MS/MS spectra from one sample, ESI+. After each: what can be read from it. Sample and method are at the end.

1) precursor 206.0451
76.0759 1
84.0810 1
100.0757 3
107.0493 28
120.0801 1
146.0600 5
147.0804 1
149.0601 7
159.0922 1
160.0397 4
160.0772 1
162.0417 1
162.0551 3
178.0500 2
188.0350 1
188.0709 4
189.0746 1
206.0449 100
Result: Ion C10H8NO4+, likely [M+H]+ of C10H7NO4; structure open. Estimated probability 0.95. It comes off at 0.6 min.
Candidates for C10H7NO4 [M+H]+, with the chance of each: xanthurenic acid, O=C(O)c1cc(O)c2cccc(O)c2n1: 0.06; 6-hydroxykynurenic acid, O=C(O)c1cc(=O)c2cc(O)ccc2[nH]1: 0.04; something else: 0.90
Peak formulas, by exact mass: 206.0449 C10H8NO4+ (precursor); 178.0500 C9H8NO3+ loss of CO; 162.0551 C9H8NO2+ loss of CO2; 160.0397 C9H6NO2+ loss of CH2O2; 107.0493 C7H7O+ loss of C3HNO3

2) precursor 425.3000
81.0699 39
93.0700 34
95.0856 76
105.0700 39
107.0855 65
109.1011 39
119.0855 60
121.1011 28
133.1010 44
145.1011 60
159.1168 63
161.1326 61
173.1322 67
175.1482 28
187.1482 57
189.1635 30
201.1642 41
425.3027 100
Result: Best formula C23H40N2O5 as [M+H]+; not identified further. It comes off at 4.7 min.
Peak formulas, by exact mass: 425.3027 C23H41N2O5+ (precursor); 201.1642 C15H21+; 189.1635 C14H21+; 187.1482 C14H19+; 175.1482 C13H19+; 173.1322 C13H17+; 161.1326 C12H17+; 159.1168 C12H15+; 145.1011 C11H13+; 133.1010 C10H13+; 121.1011 C9H13+; 119.0855 C9H11+; 109.1011 C8H13+; 107.0855 C8H11+; 105.0700 C8H9+; 95.0856 C7H11+; 93.0700 C7H9+; 81.0699 C6H9+

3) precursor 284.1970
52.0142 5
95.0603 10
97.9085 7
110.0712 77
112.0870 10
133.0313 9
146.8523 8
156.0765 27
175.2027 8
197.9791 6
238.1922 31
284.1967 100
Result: Ion C14H26N3O3+, likely [M+H]+ of C14H25N3O3; structure open. Estimated probability 0.91. It comes off at 1.3 min.
Peak formulas, by exact mass: 284.1967 C14H26N3O3+ (precursor); 238.1922 C13H24N3O+ loss of CH2O2; 156.0765 C6H10N3O2+ loss of C8H16O; 112.0870 C5H10N3+ loss of C9H16O3; 110.0712 C5H8N3+ loss of C9H18O3; 95.0603 C5H7N2+ loss of C9H19NO3

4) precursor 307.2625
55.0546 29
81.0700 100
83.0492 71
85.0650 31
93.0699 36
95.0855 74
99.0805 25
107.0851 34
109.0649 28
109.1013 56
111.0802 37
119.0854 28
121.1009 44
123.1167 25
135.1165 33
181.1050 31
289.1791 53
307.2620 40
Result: Ion C20H35O2+, likely [M+H]+ of C20H34O2; structure open. Estimated probability 0.77. It comes off at 3.4 min.
Peak formulas, by exact mass: 307.2620 C20H35O2+ (precursor); 135.1165 C10H15+ loss of C10H20O2; 123.1167 C9H15+ loss of C11H20O2; 121.1009 C9H13+ loss of C11H22O2; 119.0854 C9H11+ loss of C11H24O2; 111.0802 C7H11O+ loss of C13H24O; 109.1013 C8H13+ loss of C12H22O2; 109.0649 C7H9O+ loss of C13H26O; 107.0851 C8H11+; 99.0805 C6H11O+; 95.0855 C7H11+; 93.0699 C7H9+; 85.0650 C5H9O+; 83.0492 C5H7O+; 81.0700 C6H9+; 55.0546 C4H7+

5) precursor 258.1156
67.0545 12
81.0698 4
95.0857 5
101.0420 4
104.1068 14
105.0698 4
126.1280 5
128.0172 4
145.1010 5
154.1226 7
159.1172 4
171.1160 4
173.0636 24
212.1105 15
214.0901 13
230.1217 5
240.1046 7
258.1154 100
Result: Composition C12H20NO3S+; not identified further. Estimated probability 0.99. It comes off at 4.9 min.
Peak formulas, by exact mass: 258.1154 C12H20NO3S+ (precursor); 240.1046 C12H18NO2S+ loss of H2O; 230.1217 C11H20NO2S+ loss of CO; 214.0901 C10H16NO2S+ loss of C2H4O; 212.1105 C11H18NOS+ loss of CH2O2; 173.0636 C8H13O2S+ loss of C4H7NO; 159.1172 C12H15+ loss of H5NO3S; 154.1226 C9H16NO+ loss of C3H4O2S; 145.1010 C11H13+ loss of CH7NO3S; 128.0172 C5H6NOS+ loss of C7H14O2; 126.1280 C8H16N+ loss of C4H4O3S; 105.0698 C8H9+ loss of C4H11NO3S; 104.1068 C5H14NO+ loss of C7H6O2S; 101.0420 C5H9S+ loss of C7H11NO3; 95.0857 C7H11+ loss of C5H9NO3S; 81.0698 C6H9+ loss of C6H11NO3S; 67.0545 C5H7+ loss of C7H13NO3S

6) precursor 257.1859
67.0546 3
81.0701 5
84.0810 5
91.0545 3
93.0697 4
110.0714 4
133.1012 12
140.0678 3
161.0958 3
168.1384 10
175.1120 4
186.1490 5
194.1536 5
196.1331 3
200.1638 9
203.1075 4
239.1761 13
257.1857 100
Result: Tentative composition C13H25N2O3+. Estimated probability 0.82. It comes off at 3.0 min.
Peak formulas, by exact mass: 257.1857 C13H25N2O3+ (precursor); 239.1761 C13H23N2O2+ loss of H2O; 200.1638 C11H22NO2+ loss of C2H3NO; 196.1331 C11H18NO2+ loss of C2H7NO; 194.1536 C12H20NO+ loss of CH5NO2; 186.1490 C10H20NO2+ loss of C3H5NO; 175.1120 C12H15O+ loss of CH10N2O2; 168.1384 C10H18NO+ loss of C3H7NO2; 161.0958 C11H13O+ loss of C2H12N2O2; 133.1012 C10H13+ loss of C3H12N2O3; 93.0697 C7H9+ loss of C6H16N2O3; 91.0545 C7H7+ loss of C6H18N2O3; 84.0810 C5H10N+ loss of C8H15NO3; 81.0701 C6H9+ loss of C7H16N2O3; 67.0546 C5H7+ loss of C8H18N2O3

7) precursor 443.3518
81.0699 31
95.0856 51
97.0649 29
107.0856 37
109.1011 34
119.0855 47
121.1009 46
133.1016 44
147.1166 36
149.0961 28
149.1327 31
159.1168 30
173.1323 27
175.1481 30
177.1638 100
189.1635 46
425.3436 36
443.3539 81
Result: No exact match. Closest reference: Soyaspongenol C, CC1(C)C=CC2(C)CCC3(C)C(=CCC4C5(C)CCC(O)C(C)(CO)C5CCC43C)C2C1 ([M+H]+ 441.3727), shifted by +1.9793 (+O -CH2). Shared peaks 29, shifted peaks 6. That gives C29H46O3 ([M+H]+). The formula is firmer than the structure. It comes off at 6.1 min.
Peak formulas, by exact mass: 443.3539 C29H47O3+ (precursor); 425.3436 C29H45O2+ loss of H2O; 189.1635 C14H21+; 177.1638 C13H21+; 175.1481 C13H19+; 173.1323 C13H17+; 159.1168 C12H15+; 149.1327 C11H17+; 149.0961 C10H13O+; 147.1166 C11H15+; 133.1016 C10H13+; 121.1009 C9H13+; 119.0855 C9H11+; 109.1011 C8H13+; 107.0856 C8H11+; 97.0649 C6H9O+; 95.0856 C7H11+; 81.0699 C6H9+

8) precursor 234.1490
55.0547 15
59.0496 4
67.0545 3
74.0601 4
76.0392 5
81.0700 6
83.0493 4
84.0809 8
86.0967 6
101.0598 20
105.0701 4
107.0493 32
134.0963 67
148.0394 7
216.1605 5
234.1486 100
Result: Tentative composition C14H20NO2+. Estimated probability 0.81. It comes off at 2.2 min.
Peak formulas, by exact mass: 234.1486 C14H20NO2+ (precursor); 148.0394 C8H6NO2+ loss of C6H14; 134.0963 C9H12N+ loss of C5H8O2; 107.0493 C7H7O+ loss of C7H13NO; 105.0701 C8H9+ loss of C6H11NO2; 101.0598 C5H9O2+ loss of C9H11N; 86.0967 C5H12N+ loss of C9H8O2; 84.0809 C5H10N+ loss of C9H10O2; 83.0493 C5H7O+ loss of C9H13NO; 81.0700 C6H9+ loss of C8H11NO2; 76.0392 C2H6NO2+ loss of C12H14; 74.0601 C3H8NO+ loss of C11H12O; 67.0545 C5H7+ loss of C9H13NO2; 59.0496 C3H7O+ loss of C11H13NO; 55.0547 C4H7+ loss of C10H13NO2

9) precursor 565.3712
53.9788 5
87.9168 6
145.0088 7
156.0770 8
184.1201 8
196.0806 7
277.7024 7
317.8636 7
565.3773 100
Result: Not annotated. It comes off at 3.8 min.

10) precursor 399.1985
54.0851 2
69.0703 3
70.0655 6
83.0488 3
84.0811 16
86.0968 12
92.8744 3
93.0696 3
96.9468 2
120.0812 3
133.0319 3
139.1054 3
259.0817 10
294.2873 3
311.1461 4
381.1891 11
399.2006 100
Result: C22H25F2N4O+ fits the precursor and fragments; [M+H]+ of C22H24F2N4O. Structure not assigned. It comes off at 3.0 min.
Peak formulas, by exact mass: 399.2006 C22H25F2N4O+ (precursor); 381.1891 C22H23F2N4+ loss of H2O; 259.0817 C15H11F2NO+•; 93.0696 C7H9+; 86.0968 C5H12N+; 84.0811 C5H10N+; 83.0488 C5H7O+; 70.0655 C4H8N+; 69.0703 C5H9+

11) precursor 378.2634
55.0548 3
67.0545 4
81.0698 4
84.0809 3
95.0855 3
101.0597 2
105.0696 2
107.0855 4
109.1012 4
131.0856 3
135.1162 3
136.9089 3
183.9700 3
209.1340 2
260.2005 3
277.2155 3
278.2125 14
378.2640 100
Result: Composition C22H36NO4+; not identified further. Estimated probability 1.00. It comes off at 4.1 min.
Peak formulas, by exact mass: 378.2640 C22H36NO4+ (precursor); 278.2125 C17H28NO2+ loss of C5H8O2; 277.2155 C18H29O2+ loss of C4H7NO2; 260.2005 C17H26NO+ loss of C5H10O3; 135.1162 C10H15+; 131.0856 C10H11+; 109.1012 C8H13+; 107.0855 C8H11+; 105.0696 C8H9+; 101.0597 C5H9O2+; 95.0855 C7H11+; 84.0809 C5H10N+; 81.0698 C6H9+; 67.0545 C5H7+; 55.0548 C4H7+

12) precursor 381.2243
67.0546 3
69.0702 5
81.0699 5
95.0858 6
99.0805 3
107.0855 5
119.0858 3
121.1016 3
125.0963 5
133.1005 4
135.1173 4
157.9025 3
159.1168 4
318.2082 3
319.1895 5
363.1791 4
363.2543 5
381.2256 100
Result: Composition C19H34NaO6+; not identified further. This ion alone may not settle the call. Estimated probability 0.91. It comes off at 4.1 min.
Peak formulas, by exact mass: 381.2256 C19H34NaO6+ (precursor); 159.1168 C12H15+; 135.1173 C10H15+; 133.1005 C10H13+; 125.0963 C8H13O+; 121.1016 C9H13+; 119.0858 C9H11+; 107.0855 C8H11+; 99.0805 C6H11O+; 95.0858 C7H11+; 81.0699 C6H9+; 69.0702 C5H9+; 67.0546 C5H7+

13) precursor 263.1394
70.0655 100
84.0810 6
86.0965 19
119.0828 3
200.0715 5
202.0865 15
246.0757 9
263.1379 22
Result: Ion C14H19N2O3+, likely [M+H]+ of C14H18N2O3; structure open. Estimated probability 0.96. It comes off at 1.2 min.
Candidates for C14H18N2O3 [M+H]+, with the chance of each: Prolylyphenylalanine, O=C(O)C(Cc1ccccc1)NC(=O)C1CCCN1: 0.40; something else: 0.60
Peak formulas, by exact mass: 263.1379 C14H19N2O3+ (precursor); 202.0865 C12H12NO2+ loss of C2H7NO; 200.0715 C12H10NO2+ loss of C2H9NO; 86.0965 C5H12N+ loss of C9H7NO3; 84.0810 C5H10N+ loss of C9H9NO3; 70.0655 C4H8N+ loss of C10H11NO3

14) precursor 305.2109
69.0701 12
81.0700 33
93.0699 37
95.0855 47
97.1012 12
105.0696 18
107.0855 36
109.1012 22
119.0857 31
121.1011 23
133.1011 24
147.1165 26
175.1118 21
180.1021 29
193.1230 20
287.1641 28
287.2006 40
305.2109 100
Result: Level 3: related to FA 18:4, with +CO (+27.9949 Da). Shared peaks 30, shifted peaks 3. Formula C19H28O3, [M+H]+. Treat the relationship as a lead only. It comes off at 4.5 min.
Peak formulas, by exact mass: 305.2109 C19H29O3+ (precursor); 287.2006 C19H27O2+ loss of H2O; 193.1230 C12H17O2+ loss of C7H12O; 175.1118 C12H15O+ loss of C7H14O2; 147.1165 C11H15+ loss of C8H14O3; 133.1011 C10H13+ loss of C9H16O3; 121.1011 C9H13+ loss of C10H16O3; 119.0857 C9H11+ loss of C10H18O3; 109.1012 C8H13+ loss of C11H16O3; 107.0855 C8H11+ loss of C11H18O3; 105.0696 C8H9+; 97.1012 C7H13+; 95.0855 C7H11+; 93.0699 C7H9+; 81.0700 C6H9+; 69.0701 C5H9+

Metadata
Organism or sample type: Mus musculus
Acquired on: Q Exactive
Study design: Fecal metabolomics of male C57BL/6N mice in a sleep deprivation and social defeat stress study, sampled at four time points (surgery, pre-sleep deprivation, post-stress, necropsy). Mice received either MV or BBS treatment, and control groups include ad libitum sleep and home cage animals.
Material: stool
Time: necropsy
Strain: C57BL/6N
Sleep: sleep deprivation
Extract: methanol-water (1:1)
Method: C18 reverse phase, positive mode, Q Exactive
Treatment: MV
Latitude and longitude as deposited: 42.06 N, 87.67 W
Title: ONR Primary - Stool
MassIVE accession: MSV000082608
